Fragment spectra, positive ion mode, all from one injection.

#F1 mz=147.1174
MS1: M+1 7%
147.1174   999 <precursor>, 119.0861   462 <C9H11+ loss of C2H4>, 106.0788   22, 105.0703   782 <C8H9+ loss of C3H6>, 93.0706   30, 91.0547   310 <C7H7+ loss of C4H8>,
81.0703   40 <C6H9+ loss of C5H6>, 79.0546   56 <C6H7+ loss of C5H8>
Result: The ion is C11H15+. Eluted at 711 s. CE 30.

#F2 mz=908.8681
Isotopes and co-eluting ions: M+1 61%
635.5999   43 <C41H79O4+>, 607.5681   999 <C39H75O4+>, 579.5375   38, 267.2694   41 <C18H35O+>, 123.1174   40 <C9H15+>, 111.1171   30,
109.1016   81 <C8H13+>, 97.1015   66 <C7H13+>, 95.0858   132 <C7H11+>, 85.1014   105 <C6H13+>, 83.0858   52 <C6H11+>, 81.0702   92 <C6H9+>,
71.0858   122 <C5H11+>
Result: Lipid: TG 54:0 (C57H110O6, [M+NH4]+). Eluted at 713 s. CE 30.

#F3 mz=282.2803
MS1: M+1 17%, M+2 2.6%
282.2802   999 <precursor>, 265.2538   279 <C18H33O+ loss of NH3>, 247.2436   302 <C18H31+ loss of H2O + NH3>, 163.1488   73, 149.1333   140 <C11H17+>, 135.1172   159 <C10H15+>,
128.1071   97 <C7H14NO+>, 123.1170   63 <C9H15+>, 121.1018   146 <C9H13+>, 114.0919   125 <C6H12NO+>, 111.1175   168 <C8H15+>, 111.0804   74 <C7H11O+>,
109.1015   106 <C8H13+>, 107.0857   98 <C8H11+>, 100.0759   113 <C5H10NO+>, 97.1016   336 <C7H13+>, 97.0649   86 <C6H9O+>, 95.0860   165 <C7H11+>,
85.1013   81 <C6H13+>, 83.0858   337 <C6H11+>, 81.0701   154 <C6H9+>, 71.0856   87
Result: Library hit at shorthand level: FA 18:1 amide | C18H35NO | [M+H]+. Compound class: fatty acid amide. Eluted at 739 s. CE 30.

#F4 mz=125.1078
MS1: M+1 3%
125.1078   999 <precursor>, 97.0775   5, 96.0686   164, 83.0607   47 <C4H7N2+ loss of C3H6>, 71.8932   5
Result: The ion is C7H13N2+. Eluted at 759 s. CE 30.

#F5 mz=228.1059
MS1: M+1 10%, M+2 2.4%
228.1060   999 <precursor>, 186.0589   147 <C8H12NO2S+ loss of C3H6>, 185.0513   22 <C8H11NO2S+•>, 170.0638   12 <C8H12NOS+ loss of C3H6O>, 168.0483   9 <C8H10NOS+ loss of C3H8O>, 141.0015   16 <C6H5O2S+ loss of C5H13N>,
106.0656   63 <C7H8N+>, 103.1311   9, 102.1276   9, 91.9805   25 <CH2NO2S+>, 90.9770   40
Result: Level 4: C11H17NO2S | [M+H]+. Eluted at 760 s. CE 30.

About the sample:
Acquired on: Thermo Q Exactive Plus Orbitrap
Method: CSH, positive mode
Run type: pooled QC
This injection: material: Jejunum
Project: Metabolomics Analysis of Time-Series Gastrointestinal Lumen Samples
